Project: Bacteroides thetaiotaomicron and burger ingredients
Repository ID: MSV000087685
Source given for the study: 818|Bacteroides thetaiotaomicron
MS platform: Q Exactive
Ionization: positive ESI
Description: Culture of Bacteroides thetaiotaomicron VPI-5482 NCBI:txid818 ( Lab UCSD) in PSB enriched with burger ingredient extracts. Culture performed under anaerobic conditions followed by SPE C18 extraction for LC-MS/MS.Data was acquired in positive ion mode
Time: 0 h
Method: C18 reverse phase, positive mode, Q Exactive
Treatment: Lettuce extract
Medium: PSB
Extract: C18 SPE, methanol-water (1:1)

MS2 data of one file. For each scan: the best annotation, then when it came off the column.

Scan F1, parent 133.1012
strong (>30%): 91.0544 [C7H7+ loss of C3H6] 133.1013 [precursor] 105.0700 [C8H9+ loss of C2H4]
medium (5-30%): 67.0547 [C5H7+ loss of C5H6] 79.0545 [C6H7+ loss of C4H6]
weak (<5%): 131.0857 55.0548
Interpretation: Ion formula C10H13+; adduct and structure open. (p = 1.00). Observed at 9.09 min.

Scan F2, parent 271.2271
strong (>30%): 97.1013 [C7H13+ loss of C9H18O3] 69.0703 [C5H9+] 95.0856 [C7H11+ loss of C9H20O3] 83.0858 [C6H11+ loss of C10H20O3] 217.1954 [C16H25+ loss of 3 H2O] 81.0701 [C6H9+ loss of C10H22O3] 121.1013 [C9H13+ loss of C7H18O3] 135.1169 [C10H15+ loss of C6H16O3] 235.2058 [C16H27O+ loss of 2 H2O] 109.1013 [C8H13+ loss of C8H18O3] 55.0548 [C4H7+] 133.1012 [C10H13+ loss of C6H18O3] 147.1170 [C11H15+ loss of C5H16O3] 111.1170
Interpretation: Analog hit: Nephrosteranic acid | CCCCCCCCCCCC1OC(=O)C(C)C1C(=O)O | [M+H]+ | delta -27.9949 | -CO. 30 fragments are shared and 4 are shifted. Ion C16H31O3+, neutral C16H30O3. Treat the relationship as a lead only. Observed at 9.45 min.

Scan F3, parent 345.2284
strong (>30%): 291.1957 [C18H27O3+ loss of 3 H2O]
medium (5-30%): 123.0805 [C8H11O+] 273.1856 [C18H25O2+ loss of H8O4] 149.0963 [C10H13O+ loss of C8H20O5] 99.0806 [C6H11O+] 109.0649 [C7H9O+] 127.0755 [C7H11O2+] 81.0701 [C6H9+] 219.1391 217.1594 [C15H21O+ loss of C3H12O5] 309.2057 [C18H29O4+ loss of 2 H2O] 125.0964 [C8H13O+] 121.0647 [C8H9O+] 95.0858 [C7H11+]
Interpretation: Ion C18H33O6+, likely [M+H]+ of C18H32O6; structure open. (p = 0.96). Observed at 8.08 min.
Ranked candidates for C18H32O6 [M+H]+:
- delta14-9-PhytoF, CCC(O)C=CC(O)C1CC(O)C(CCCCCCCC(=O)O)O1 (0.10)
- delta14-10-PhytoF, CCC(O)C=CC1OC(C(O)CCCCCCCC(=O)O)CC1O (0.05)
- FA 18:2+4O, CCC(O)C1CC(O)C(C=CC(O)CCCCCCCC(=O)O)O1 (0.05)
- something else (0.80)

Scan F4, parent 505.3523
strong (>30%): 275.2010 [C18H27O2+] 81.0701 [C6H9+] 147.1170 [C11H15+] 105.0700 [C8H9+] 133.1013 [C10H13+] 119.0857 [C9H11+] 107.0857 [C8H11+]
medium (5-30%): 95.0857 [C7H11+] 93.0700 [C7H9+] 67.0547 [C5H7+] 121.1013 [C9H13+] 131.0857 [C10H11+] 145.1013 [C11H13+] 69.0703 [C5H9+]
Interpretation: Ion formula C30H49O6+; adduct and structure open. (p = 0.99). Observed at 8.78 min.

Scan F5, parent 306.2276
strong (>30%): 139.0754 [C8H11O2+ loss of C7H21NO3] 99.0805 [C6H11O+] 71.0859 [C5H11+] 171.1017 111.0805 [C7H11O+ loss of C8H21NO4]
medium (5-30%): 93.0700 [C7H9+] 253.1801 [C15H25O3+ loss of 2 H2O + NH3] 221.1540 [C14H21O2+ loss of CH11NO3] 153.0910 [C9H13O2+ loss of C6H19NO3] 121.0649 [C8H9O+ loss of C7H23NO4] 97.0649 [C6H9O+] 95.0493 [C6H7O+] 195.1376 [C12H19O2+ loss of C3H13NO3] 113.0594 [C6H9O2+ loss of C9H23NO3]
Interpretation: Ion C15H32NO5+, likely [M+NH4]+ of C15H28O5; structure open. (p = 0.97). Observed at 8.14 min.

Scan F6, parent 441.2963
strong (>30%): 130.0500 [C5H8NO3+] 129.0659 [C5H9N2O2+] 147.0766 [C5H11N2O3+] 84.0446 [C4H6NO+]
medium (5-30%): 102.0551 [C4H8NO2+] 83.0606 [C4H7N2+] 277.2164 [C18H29O2+ loss of C5H12N2O4] 101.0711 [C4H9N2O+] 95.0857 [C7H11+] 259.2059 [C18H27O+ loss of C5H14N2O5] 93.0702 [C7H9+] 121.1013 [C9H13+] 67.0547 [C5H7+] 81.0701 [C6H9+]
Interpretation: Ion C23H41N2O6+, likely [M+H]+ of C23H40N2O6; structure open. (p = 0.91). Observed at 9.26 min.

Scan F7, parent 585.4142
strong (>30%): 275.2009 [C18H27O2+] 81.0701 [C6H9+] 133.1013 [C10H13+]
medium (5-30%): 119.0856 [C9H11+] 105.0700 [C8H9+] 95.0856 [C7H11+] 147.1169 [C11H15+] 93.0700 [C7H9+] 107.0856 [C8H11+] 145.1013 [C11H13+] 67.0546 [C5H7+] 159.1171 [C12H15+] 91.0543 [C7H7+] 79.0545 [C6H7+]
Interpretation: Ion formula C36H57O6+; adduct and structure open. (p = 0.94). Observed at 8.70 min.

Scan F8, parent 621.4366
strong (>30%): 275.2008 [C18H27O2+]
medium (5-30%): 81.0701 [C6H9+] 293.2114 [C18H29O3+] 133.1012 [C10H13+] 93.0700 [C7H9+] 107.0856 [C8H11+] 95.0856 [C7H11+] 119.0856 [C9H11+] 105.0700 [C8H9+] 147.1169 [C11H15+] 67.0546 [C5H7+] 159.1170 [C12H15+] 121.1013 [C9H13+] 195.1380 [C12H19O2+]
Interpretation: Ion formula C36H61O8+; adduct and structure open. (p = 0.98). Observed at 8.68 min.

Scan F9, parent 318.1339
strong (>30%): 164.0708 [C9H10NO2+ loss of C8H10O3] 146.0602 [C9H8NO+ loss of C8H12O4] 318.1336 [precursor] 120.0446 [C7H6NO+ loss of C10H14O4] 134.0600 [C8H8NO+ loss of C9H12O4] 167.0703 [C9H11O3+ loss of C8H9NO2]
medium (5-30%): 108.0446 [C6H6NO+] 288.1236 [C16H18NO4+ loss of CH2O] 300.1231 [C17H18NO4+ loss of H2O] 122.0598 [C7H8NO+ loss of C10H12O4] 177.0547 [C10H9O3+ loss of C7H11NO2] 150.0551 [C8H8NO2+ loss of C9H12O3] 149.0600 [C9H9O2+ loss of C8H11NO3] 181.0857 [C10H13O3+ loss of C7H7NO2]
Interpretation: Ion C17H20NO5+, likely [M+H]+ of C17H19NO5; structure open. (p = 0.92). Observed at 8.19 min.

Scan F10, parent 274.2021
strong (>30%): 139.0755 [C8H11O2+ loss of C6H17NO2] 111.0806 [C7H11O+ loss of C7H17NO3]
medium (5-30%): 93.0700 [C7H9+ loss of C7H19NO4] 95.0493 [C6H7O+ loss of C8H21NO3] 157.0861 [C8H13O3+ loss of C6H15NO] 155.1069 [C9H15O2+ loss of C5H13NO2] 195.1383 [C12H19O2+ loss of C2H9NO2] 95.0856 [C7H11+ loss of C7H17NO4] 123.0806 [C8H11O+ loss of C6H17NO3] 221.1541 [C14H21O2+ loss of 2 H2O + NH3] 121.0648 [C8H9O+ loss of C6H19NO3] 71.0859 [C5H11+] 67.0547 [C5H7+] 99.0805 [C6H11O+ loss of C8H17NO3]
Interpretation: Ion C14H28NO4+, likely [M+NH4]+ of C14H24O4; structure open. (p = 0.96). Observed at 8.07 min.

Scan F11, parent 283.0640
strong (>30%): 283.0638 [precursor] 161.0599 [C10H9O2+ loss of C3H6O3S] 179.0704 [C10H11O3+ loss of C3H4O2S] 133.0649 [C9H9O+ loss of C4H6O4S]
medium (5-30%): 117.0700 [C9H9+ loss of C4H6O5S] 237.0579 [C12H13O3S+ loss of CH2O2] 105.0700 [C8H9+ loss of C5H6O5S] 149.0423 [C9H9S+ loss of C4H6O5] 145.0648 [C10H9O+ loss of C3H6O4S] 193.0325 [C10H9O2S+ loss of C3H6O3] 175.0213 [C10H7OS+ loss of C3H8O4] 115.0544 [C9H7+ loss of C4H8O5S] 147.0264 [C9H7S+ loss of C4H8O5] 219.0478 [C12H11O2S+ loss of CH2O2 + H2O]
Interpretation: Formula C13H14O5S ([M+H]+), rings plus double bonds: 7. No structure assigned. Observed at 8.36 min.

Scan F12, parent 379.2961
strong (>30%): 361.2856 [C22H37N2O2+ loss of H2O] 72.0811 [C4H10N+] 344.2595 [C22H34NO2+ loss of H2O + NH3] 379.2957 [precursor]
medium (5-30%): 67.0547 [C5H7+] 70.0656 [C4H8N+] 290.2118 [C18H28NO2+ loss of C4H11NO] 273.1856 245.1919 147.0807 [C10H11O+] 227.1783 163.0757 [C10H11O2+] 81.0700 [C6H9+] 175.0761 [C11H11O2+]
Interpretation: Ion C22H39N2O3+, likely [M+H]+ of C22H38N2O3; structure open. (p = 0.88). Observed at 8.15 min.

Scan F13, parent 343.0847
strong (>30%): 245.1176 [C15H17O3+ loss of H2O4S] 343.0853 [precursor]
medium (5-30%): 199.1121 [C14H15O+ loss of CH4O6S] 69.0339 [C4H5O+] 263.1280 [C15H19O4+ loss of SO3] 217.1228 [C14H17O2+ loss of CH2O5S] 189.1275 [C13H17O+ loss of C2H2O6S] 171.0808 [C12H11O+ loss of C3H8O6S] 171.1174 [C13H15+ loss of C2H4O7S] 161.0966 [C11H13O+ loss of C4H6O6S] 172.0888
weak (<5%): 147.0804 [C10H11O+ loss of C5H8O6S] 97.0650 [C6H9O+] 175.1121
Interpretation: Ion C15H19O7S+, likely [M+H]+ of C15H18O7S; structure open. (p = 0.93). Observed at 8.86 min.
Ranked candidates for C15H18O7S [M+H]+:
- 8-deacetylmatricarin-8-sulfate, CC1=CC(=O)C2=C(C)CC(OS(=O)(=O)O)C3C(C)C(=O)OC3C12 (0.14)
- something else (0.86)

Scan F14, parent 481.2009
strong (>30%): 159.1170 [C12H15+] 352.1582 [C18H26NO4S+ loss of C5H7NO3] 213.1277 [C15H17O+] 187.1483 [C14H19+] 263.1101 [C15H19O2S+]
medium (5-30%): 306.1529 [C17H24NO2S+ loss of C6H9NO5] 185.1328 [C14H17+] 157.1011 [C12H13+] 231.1377 [C15H19O2+] 288.1423 [C17H22NOS+ loss of C6H11NO6] 217.1055 [C14H17S+] 183.1171 [C14H15+] 84.0445 [C4H6NO+] 481.2007 [precursor]
Interpretation: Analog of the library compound (C=C1CCC2C(CSCC(NC(=O)CCC(N)C(=O)O)C(=O)NCC(=O)O)C(=O)OC2C2C(=C)CCC12); mass difference -57.0215, -C2H3NO. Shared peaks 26, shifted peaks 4. Ion C23H33N2O7S+, neutral C23H32N2O7S. Likely change: a glycine residue removed. The formula is firmer than the structure. Observed at 8.20 min.

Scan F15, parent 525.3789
strong (>30%): 277.2166 [C18H29O2+] 195.1382 [C12H19O2+] 295.2272 [C18H31O3+] 81.0701 [C6H9+] 149.1326 [C11H17+] 151.1119 [C10H15O+] 93.0700 [C7H9+] 67.0546 [C5H7+]
medium (5-30%): 95.0857 [C7H11+] 135.1169 [C10H15+] 133.1013 [C10H13+] 213.1485 [C12H21O3+] 71.0859 [C5H11+] 147.1170 [C11H15+]
Interpretation: Ion formula C30H53O7+; adduct and structure open. This ion alone may not settle the call. (p = 0.93). Observed at 9.12 min.

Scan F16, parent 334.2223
strong (>30%): 81.0701 [C6H9+] 137.1325 [C10H17+ loss of C6H15NO6]
medium (5-30%): 95.0857 [C7H11+] 85.0286 [C4H5O2+]
weak (<5%): 113.0599 [C6H9O2+] 69.0702 97.0648 130.0653 57.0704 86.0968 99.0442 79.0542
Interpretation: Ion C16H32NO6+, likely [M+NH4]+ of C16H28O6; structure open. (p = 0.96). Observed at 8.25 min.
Ranked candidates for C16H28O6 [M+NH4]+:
- linalool glucoside, C=CC(C)(CCC=C(C)C)OC1OC(CO)C(O)C(O)C1O (0.09)
- Geranyl beta-D-glucopyranoside, CC(C)=CCCC(C)=CCOC1OC(CO)C(O)C(O)C1O (0.06)
- something else (0.85)

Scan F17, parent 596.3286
strong (>30%): 277.2165 [C18H29O2+] 295.2274 [C18H31O3+] 127.0392 [C6H7O3+] 195.1378 [C12H19O2+] 189.1122 [C9H17O4+] 85.0287 [C4H5O2+]
medium (5-30%): 125.0961 [C8H13O+] 97.1013 [C7H13+] 109.0287 [C6H5O2+] 213.1485 [C12H21O3+] 81.0702 [C6H9+] 149.1330 [C11H17+] 67.0547 [C5H7+] 105.0185 [C3H5O4+]
Interpretation: Ion C27H50NO13+, likely [M+NH4]+ of C27H46O13; structure open. (p = 0.94). Observed at 8.52 min.

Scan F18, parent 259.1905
strong (>30%): 121.1013 [C9H13+ loss of C5H14O4] 177.1639 [C13H21+ loss of CH6O4] 95.0856 [C7H11+ loss of C7H16O4] 81.0701 [C6H9+ loss of C8H18O4] 93.0700 [C7H9+ loss of C7H18O4] 187.1482 [C14H19+ loss of H8O4] 205.1588 [C14H21O+ loss of 3 H2O] 107.0856 [C8H11+ loss of C6H16O4] 223.1697 [C14H23O2+ loss of 2 H2O] 135.1168 [C10H15+ loss of C4H12O4] 163.1483 [C12H19+ loss of C2H8O4]
medium (5-30%): 69.0703 [C5H9+ loss of C9H18O4] 101.0598 [C5H9O2+ loss of C9H18O2] 67.0547 [C5H7+ loss of C9H20O4]
Interpretation: Ion C14H27O4+, likely [M+H]+ of C14H26O4; structure open. (p = 0.90). Observed at 9.49 min.

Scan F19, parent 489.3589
strong (>30%): 489.3583 [precursor] 81.0701 [C6H9+] 151.1120 [C10H15O+] 471.3473 [C30H47O4+ loss of H2O] 95.0856 [C7H11+] 69.0703 [C5H9+] 67.0547 [C5H7+] 93.0700 [C7H9+] 131.0857 [C10H11+] 71.0859 [C5H11+] 453.3369 [C30H45O3+ loss of 2 H2O] 105.0700 [C8H9+] 145.1014 [C11H13+] 119.0857 [C9H11+]
Interpretation: Ion formula C30H49O5+; adduct and structure open. (p = 0.99). Observed at 9.12 min.

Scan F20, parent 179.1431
strong (>30%): 179.1432 [precursor] 161.1327 [C12H17+ loss of H2O] 95.0856 [C7H11+ loss of C5H8O] 81.0701 [C6H9+ loss of C6H10O]
medium (5-30%): 119.0856 [C9H11+ loss of C3H8O] 135.1169 [C10H15+ loss of C2H4O] 133.1013 [C10H13+ loss of C2H6O] 105.0700 [C8H9+ loss of C4H10O] 93.0700 [C7H9+ loss of C5H10O] 121.1013 [C9H13+ loss of C3H6O] 67.0547 [C5H7+ loss of C7H12O] 107.0856 [C8H11+ loss of C4H8O] 91.0543 [C7H7+ loss of C5H12O] 97.0649 [C6H9O+ loss of C6H10]
Interpretation: Ion formula C12H19O+; adduct and structure open. (p = 1.00). Observed at 9.24 min.

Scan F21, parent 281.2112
strong (>30%): 263.2009 [C17H27O2+ loss of H2O] 281.2116 [precursor] 81.0701 [C6H9+] 147.1169 [C11H15+ loss of C6H14O3] 57.0705 [C4H9+] 137.0963 [C9H13O+ loss of C8H16O2] 95.0857 [C7H11+ loss of C10H18O3] 97.0649 [C6H9O+ loss of C11H20O2]
medium (5-30%): 121.1014 [C9H13+ loss of C8H16O3] 125.0962 [C8H13O+ loss of C9H16O2] 67.0548 [C5H7+] 93.0701 [C7H9+ loss of C10H20O3] 69.0704 [C5H9+] 133.1014 [C10H13+ loss of C7H16O3]
Interpretation: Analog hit: FA 18:2;O3 | [M+H-2H2O]+ | delta -12.0000 | -C. (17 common, 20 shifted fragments) That gives C17H29O3+. The scaffold is a hypothesis. Observed at 8.44 min.

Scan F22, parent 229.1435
strong (>30%): 229.1436 [precursor] 147.1170 [C11H15+ loss of CH6O4] 109.1014 [C8H13+ loss of C4H8O4] 165.1277 [C11H17O+ loss of CH2O2 + H2O]
medium (5-30%): 67.0547 [C5H7+ loss of C7H14O4] 81.0702 [C6H9+ loss of C6H12O4] 119.0857 [C9H11+ loss of C3H10O4] 175.1120 [C12H15O+ loss of 3 H2O] 157.1013 [C12H13+ loss of H8O4] 123.1169 [C9H15+ loss of C3H6O4] 105.0700 [C8H9+ loss of C4H12O4] 211.1330 173.1176 91.0543 [C7H7+ loss of C5H14O4]
Interpretation: [M+H]+ of C12H20O4. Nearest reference: FA 12:2;O2; the fit is partial. Observed at 8.59 min.

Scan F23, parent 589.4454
strong (>30%): 277.2166 [C18H29O2+] 81.0701 [C6H9+] 151.1120 [C10H15O+] 95.0857 [C7H11+]
medium (5-30%): 71.0859 [C5H11+] 67.0547 [C5H7+] 93.0700 [C7H9+] 295.2276 [C18H31O3+] 105.0700 [C8H9+] 99.0806 [C6H11O+] 147.1171 [C11H15+] 97.1014 [C7H13+] 107.0857 [C8H11+] 161.1328 [C12H17+]
Interpretation: Ion formula C36H61O6+; adduct and structure open. (p = 0.99). Observed at 9.15 min.

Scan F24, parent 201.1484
strong (>30%): 81.0702 [C6H9+ loss of C5H12O3] 95.0856 [C7H11+ loss of C4H10O3] 67.0547 [C5H7+ loss of C6H14O3] 85.0650 [C5H9O+ loss of C6H12O2] 147.1169 [C11H15+ loss of 3 H2O]
medium (5-30%): 71.0496 [C4H7O+ loss of C7H14O2] 69.0703 [C5H9+ loss of C6H12O3] 123.1169 [C9H15+ loss of C2H6O3] 177.9811 105.0700 [C8H9+ loss of C3H12O3] 91.0545 [C7H7+ loss of C4H14O3] 119.0856 [C9H11+ loss of C2H10O3] 165.1275 [C11H17O+ loss of 2 H2O] 133.1015
Interpretation: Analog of 3-Hydroxydecanoic acid (CCCCCCCC(O)CC(=O)O); mass difference +12.0000, +C. 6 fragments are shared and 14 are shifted. That gives C11H20O3 ([M+H]+). Treat the relationship as a lead only. Observed at 9.56 min.

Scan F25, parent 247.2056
strong (>30%): 247.2058 [precursor] 229.1954 [C17H25+ loss of H2O] 81.0701 [C6H9+ loss of C11H18O]
medium (5-30%): 121.1012 [C9H13+ loss of C8H14O] 107.0856 [C8H11+ loss of C9H16O] 93.0699 [C7H9+ loss of C10H18O] 95.0856 [C7H11+ loss of C10H16O] 109.1013 [C8H13+ loss of C9H14O] 67.0546 [C5H7+ loss of C12H20O] 135.1169 [C10H15+ loss of C7H12O] 79.0545 [C6H7+ loss of C11H20O] 133.1012 [C10H13+ loss of C7H14O] 149.1327 [C11H17+ loss of C6H10O] 119.0856 [C9H11+ loss of C8H16O]
Interpretation: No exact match. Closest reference: FA 18:3 ([M+H-H2O]+ 261.2213), shifted by -14.0157 (-CH2). 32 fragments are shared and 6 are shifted. Ion formula C17H27O+. The link is tentative. Observed at 8.67 min.
